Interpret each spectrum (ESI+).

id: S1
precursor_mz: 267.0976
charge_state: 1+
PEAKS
69.0341/47 <C4H5O+ loss of C8H10N2O4>
71.0498/40
81.0340/21
97.0288/132 <C5H5O2+ loss of C7H10N2O3>
106.0291/53 <C6H4NO+ loss of C6H11NO4>
109.0286/21
123.0554/999 <C6H7N2O+ loss of C6H8O4>
127.0391/22
151.0361/35
203.0790/75
223.0861/33
267.0983/495 <precursor>
Annotation: C12H15N2O5+; most likely C12H15N2O5 as [M]+. No structure assigned. Confidence 0.87. tR 16 s.

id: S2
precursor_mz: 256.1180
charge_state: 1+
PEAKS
69.0341/69 <C4H5O+ loss of C8H13NO4>
71.0499/59 <C4H7O+ loss of C8H11NO4>
80.0500/999 <C5H6N+ loss of C7H12O5>
81.0339/39
96.0449/39
97.0289/279 <C5H5O2+ loss of C7H13NO3>
111.0442/37
118.0655/70 <C8H8N+ loss of C4H10O5>
120.0812/98 <C8H10N+ loss of C4H8O5>
127.0392/86 <C6H7O3+ loss of C6H11NO2>
136.0759/91 <C8H10NO+ loss of C4H8O4>
146.0603/36
148.0753/52 <C9H10NO+ loss of C3H8O4>
164.0710/95 <C9H10NO2+ loss of C3H8O3>
165.0702/35
182.0962/122
192.0659/270 <C10H10NO3+ loss of C2H8O2>
210.0904/33
224.0924/113 <C11H14NO4+ loss of CH4O>
228.1022/85
238.1099/38
256.1180/539 <precursor>
Annotation: Ion formula C12H18NO5+; adduct and structure open. Confidence 0.96. tR 17 s.

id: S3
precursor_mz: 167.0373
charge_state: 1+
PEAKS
55.0186/62 <C3H3O+ loss of C2H8O3S>
56.9655/296
57.0342/300 <C3H5O+ loss of C2H6O3S>
65.0062/487 <CH5OS+ loss of C4H6O3>
70.0657/84
85.0288/242 <C4H5O2+ loss of CH6O2S>
103.0393/999 <C4H7O3+ loss of CH4OS>
116.9667/51
121.0319/443 <C4H9O2S+ loss of CH2O2>
121.0844/194
125.0601/63
130.9828/58
139.0865/143
139.1226/52
144.0011/82
163.0057/53
Annotation: C5H11O4S+; most likely C5H10O4S as [M+H]+. No structure assigned. Confidence 0.94. tR 21 s.
Chance of each structure for C5H10O4S [M+H]+: 0.33 2-hydroxy-4-methylsulfinylbutanoic acid, CS(=O)CCC(O)C(=O)O; 0.67 not listed

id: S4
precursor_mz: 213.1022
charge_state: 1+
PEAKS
70.0658/48 <C4H8N+ loss of C9H5NO>
71.0694/38
86.0969/63
87.1002/35
88.0760/35
158.9141/21
178.8372/21
185.0713/67 <C11H9N2O+ loss of C2H4>
185.1549/33
195.0918/999 <C13H11N2+ loss of H2O>
213.1022/288 <precursor>
Annotation: C13H13N2O+; most likely C13H12N2O as [M+H]+. No structure assigned. Confidence 0.99. tR 103 s.
Chance of each structure for C13H12N2O [M+H]+: 0.17 Cordysinin C, CC(O)c1nccc2c1[nH]c1ccccc12; 0.05 2-(9H-beta-Carbolin-1-yl)ethanol, OCCc1nccc2c1[nH]c1ccccc12; 0.03 1-(9H-pyrido[3,4-b]indol-3-yl)ethanol, CC(O)c1cc2c(cn1)[nH]c1ccccc12; 0.75 not listed

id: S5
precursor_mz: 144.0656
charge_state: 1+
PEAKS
55.0549/56 <C4H7+ loss of C2H3NO3>
70.0655/112 <C4H8N+ loss of C2H2O3>
72.0811/44 <C4H10N+ loss of C2O3>
79.0214/45
88.0759/91 <C4H10NO+ loss of C2O2>
98.0605/999 <C5H8NO+ loss of CH2O2>
144.0656/140 <precursor>
Annotation: Ion formula C6H10NO3+; adduct and structure open. Class: Carboxylic acids and derivatives. Confidence 1.00. tR 141 s.

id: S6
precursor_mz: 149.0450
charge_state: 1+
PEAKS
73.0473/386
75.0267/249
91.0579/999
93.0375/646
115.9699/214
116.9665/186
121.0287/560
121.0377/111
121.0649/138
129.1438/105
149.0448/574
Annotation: Unassigned. tR 152 s.

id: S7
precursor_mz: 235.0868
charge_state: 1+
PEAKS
57.0705/89
149.1827/29
179.1072/73
206.0839/78 <C14H10N2+•>
207.0919/114 <C14H11N2+ loss of CO>
235.0867/999 <precursor>
Annotation: Ion formula C15H11N2O+; adduct and structure open. Confidence 1.00. tR 154 s.

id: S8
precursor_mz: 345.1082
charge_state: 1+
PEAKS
210.0042/66
226.8071/51
229.0588/56
235.0863/74 <C15H11N2O+ loss of C2H6O5>
237.0666/47 <C14H9N2O2+ loss of C3H8O4>
251.0807/51
255.0755/160
263.0812/90 <C16H11N2O2+ loss of CH6O4>
281.0914/169
291.0764/169 <C17H11N2O3+ loss of 3 H2O>
299.1027/354 <C16H15N2O4+ loss of CH2O2>
309.0873/876 <C17H13N2O4+ loss of 2 H2O>
327.0977/999 <C17H15N2O5+ loss of H2O>
Annotation: C17H17N2O6+; most likely C17H16N2O6 as [M+H]+. No structure assigned. Confidence 0.80. tR 187 s.
Chance of each structure for C17H16N2O6 [M+H]+: 0.11 O=C(O)c1cc2c([nH]c3ccccc32)c(C(=O)CC(O)C(O)CO)n1 (in silico); 0.03 O=Cc1cc2c([nH]c3ccccc32)c(C(=O)C(O)C(O)C(O)CO)n1 (in silico); 0.86 not listed

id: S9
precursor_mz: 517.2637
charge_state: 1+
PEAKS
51.9771/52
87.8870/64
88.9781/60
194.0416/85 <C4H8N3O6+>
261.1243/105 <C14H17N2O3+>
276.0928/80
307.1252/400 <C10H19N4O7+>
374.2061/319 <C18H29N3NaO4+ loss of C6H9NO3>
402.1981/82
420.2114/372 <C19H31N3NaO6+ loss of C5H7NO>
517.2635/999 <precursor>
Annotation: C24H38N4NaO7+; most likely C24H38N4O7 as [M+Na]+. No structure assigned. Confidence 0.92. tR 205 s.

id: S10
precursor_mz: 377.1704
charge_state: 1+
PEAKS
69.0704/60 <C5H9+>
86.0967/134 <C5H12N+>
102.8923/34
116.0342/65 <C4H6NO3+>
120.0810/999 <C8H10N+>
128.0339/51 <C5H6NO3+>
138.9328/41
166.0863/448 <C9H12NO2+>
184.0969/280 <C9H14NO3+ loss of C10H11NO3>
224.1964/121
296.9718/41
299.8986/42
Annotation: C19H25N2O6+; most likely C19H24N2O6 as [M+H]+. No structure assigned. Confidence 0.98. tR 207 s.
Chance of each structure for C19H24N2O6 [M+H]+: 0.10 CCC(C)C(NC(=O)C=CC(=O)O)C(=O)NC(Cc1ccccc1)C(=O)O (in silico); 0.90 not listed

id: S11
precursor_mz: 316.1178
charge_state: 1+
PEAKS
69.0705/836 <C5H9+>
74.9591/70
86.0969/67 <C5H12N+>
91.0548/68 <C7H7+>
95.0496/94 <C6H7O+>
120.0809/68 <C8H10N+ loss of C9H8O5>
146.0604/181 <C9H8NO+ loss of C8H10O4>
163.1992/48
224.1085/56
242.1177/999 <C15H16NO2+ loss of C2H2O3>
270.1119/268 <C16H16NO3+ loss of CH2O2>
Annotation: C17H18NO5+; most likely C17H17NO5 as [M+H]+. No structure assigned. Confidence 0.82. tR 211 s.
Chance of each structure for C17H17NO5 [M+H]+: 0.34 O=C(O)C(Cc1ccccc1)N1C(=O)C2C3CCC(O3)C2C1=O; 0.06 CC1(C)C2CCC1(C(=O)Nc1ccc3c(c1)OCO3)C(=O)C2=O; 0.60 not listed

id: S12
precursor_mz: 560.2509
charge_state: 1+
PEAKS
70.0658/244 <C4H8N+>
116.0709/624 <C5H10NO2+>
120.0809/66 <C8H10N+>
130.0649/33
132.0807/68 <C9H10N+>
159.0918/999 <C10H11N2+>
169.0756/35
170.0602/37
184.9002/25
187.0866/175 <C11H11N2O+>
225.1485/62 <C13H21O3+>
231.1115/49
285.1225/64
367.0997/24
Annotation: Ion formula C30H34N5O6+; adduct and structure open. Confidence 1.00. tR 220 s.

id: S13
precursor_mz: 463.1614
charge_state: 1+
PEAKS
59.9353/22
263.0814/643 <C16H11N2O2+>
281.0921/443 <C16H13N2O3+ loss of C8H10N2O3>
291.0770/27
309.0870/846 <C17H13N2O4+ loss of C7H10N2O2>
320.1029/999 <C18H14N3O3+ loss of C6H9NO3>
320.1460/31
348.0977/145 <C19H14N3O4+ loss of C5H9NO2>
Annotation: C24H23N4O6+; most likely C24H22N4O6 as [M+H]+. No structure assigned. Confidence 0.93. tR 240 s.
Chance of each structure for C24H22N4O6 [M+H]+: 0.20 O=C(NCC(=O)N1CCCC1C(=O)O)c1cc2c([nH]c3ccccc32)c(-c2ccc(CO)o2)n1 (in silico); 0.80 not listed

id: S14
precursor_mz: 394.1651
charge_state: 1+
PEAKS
91.0547/430 <C7H7+>
103.0395/190 <C4H7O3+>
103.0546/224 <C8H7+>
107.0497/167 <C7H7O+>
131.0494/187 <C9H7O+>
155.0730/224 <C11H9N+•>
156.0809/205 <C11H10N+>
168.0809/207 <C12H10N+>
185.0840/108 <C12H11NO+•>
222.2759/108
246.1279/116 <C18H16N+ loss of C5H8O5>
258.1273/350 <C19H16N+ loss of C4H8O5>
270.1272/109 <C20H16N+ loss of C3H8O5>
288.1381/251 <C20H18NO+ loss of C3H6O4>
292.1332/202 <C19H18NO2+ loss of C4H6O3>
304.1331/999 <C20H18NO2+ loss of C3H6O3>
316.1329/626 <C21H18NO2+ loss of C2H6O3>
330.1492/331 <C22H20NO2+ loss of CH2O2 + H2O>
334.1440/511 <C21H20NO3+ loss of C2H4O2>
348.1591/122 <C22H22NO3+ loss of CH2O2>
358.1434/113 <C23H20NO3+ loss of 2 H2O>
394.1634/187 <precursor>
Annotation: Ion formula C23H24NO5+; adduct and structure open. Confidence 0.98. tR 253 s.

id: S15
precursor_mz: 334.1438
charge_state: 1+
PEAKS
91.0546/347 <C7H7+>
103.0547/207 <C8H7+>
105.0703/73 <C8H9+>
107.0494/115 <C7H7O+>
131.0492/124 <C9H7O+>
141.0697/67 <C11H9+ loss of C10H11NO3>
156.0804/173 <C11H10N+ loss of C10H10O3>
157.0891/49
167.0734/64 <C12H9N+•>
168.0808/209 <C12H10N+ loss of C9H10O3>
169.0889/67 <C12H11N+•>
184.0748/50
185.0836/297 <C12H11NO+•>
197.0833/61 <C13H11NO+•>
198.0915/45 <C13H12NO+ loss of C8H8O2>
222.8931/146
260.1430/211 <C19H18N+ loss of C2H2O3>
270.1277/88 <C20H16N+ loss of CH2O2 + H2O>
288.1380/596 <C20H18NO+ loss of CH2O2>
306.1474/68
316.1356/57
334.1435/999 <precursor>
Annotation: Ion formula C21H20NO3+; adduct and structure open. Confidence 1.00. May be an in-source fragment of S14. tR 254 s.

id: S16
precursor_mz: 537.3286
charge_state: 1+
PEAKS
70.0657/78 <C4H8N+>
86.0970/999 <C5H12N+>
114.0559/146 <C5H8NO2+>
116.0711/457 <C5H10NO2+>
182.1174/786 <C10H16NO2+>
210.1122/305 <C11H16NO3+>
229.1543/152 <C11H21N2O3+>
281.1859/422 <C15H25N2O3+>
309.1796/245
517.8602/53
Annotation: C27H45N4O7+; most likely C27H44N4O7 as [M+H]+. No structure assigned. Confidence 0.96. tR 268 s.

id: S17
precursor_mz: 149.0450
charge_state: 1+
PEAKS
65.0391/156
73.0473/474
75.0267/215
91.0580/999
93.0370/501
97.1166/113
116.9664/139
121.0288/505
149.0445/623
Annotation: No confident match or formula. tR 270 s.

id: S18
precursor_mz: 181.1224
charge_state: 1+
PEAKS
67.0547/158 <C5H7+ loss of C6H10O2>
79.0549/242 <C6H7+ loss of C5H10O2>
81.0704/491 <C6H9+ loss of C5H8O2>
93.0702/306 <C7H9+ loss of C4H8O2>
95.0858/48 <C7H11+ loss of C4H6O2>
107.0856/156 <C8H11+ loss of C3H6O2>
119.0854/125 <C9H11+ loss of C2H6O2>
121.1013/999 <C9H13+ loss of C2H4O2>
135.1171/243 <C10H15+ loss of CH2O2>
145.1013/193 <C11H13+ loss of 2 H2O>
163.1120/218 <C11H15O+ loss of H2O>
181.1214/69 <precursor>
Annotation: C11H17O2+; most likely C11H16O2 as [M+H]+. No structure assigned. Confidence 0.89. tR 288 s.

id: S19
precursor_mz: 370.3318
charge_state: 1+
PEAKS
52.0303/64
57.0704/105 <C4H9+>
74.0970/999 <C4H12N+>
183.0501/59
220.1041/143
220.1304/185
Annotation: Ion formula C22H44NO3+; adduct and structure open. Confidence 1.00. tR 339 s.

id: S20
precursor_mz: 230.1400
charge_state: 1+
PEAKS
124.0869/137 <C6H10N3+ loss of C6H6N2>
134.0588/37 <C6H6N4+•>
148.0865/208 <C8H10N3+ loss of C4H6N2>
189.1135/45 <C10H13N4+ loss of C2H3N>
230.1399/999 <precursor>
Annotation: Ion formula C12H16N5+; adduct and structure open. Confidence 0.99. tR 494 s.

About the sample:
The study covers: Botrytis cinerea, Bacillus subtilis
Acquired on: Q Exactive HF
Preparation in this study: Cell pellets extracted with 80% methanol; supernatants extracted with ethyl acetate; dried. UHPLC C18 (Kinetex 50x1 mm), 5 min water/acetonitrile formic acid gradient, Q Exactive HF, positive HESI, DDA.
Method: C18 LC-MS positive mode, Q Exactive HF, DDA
Dataset: Botrytis-Bacillus - Interaction
Accession: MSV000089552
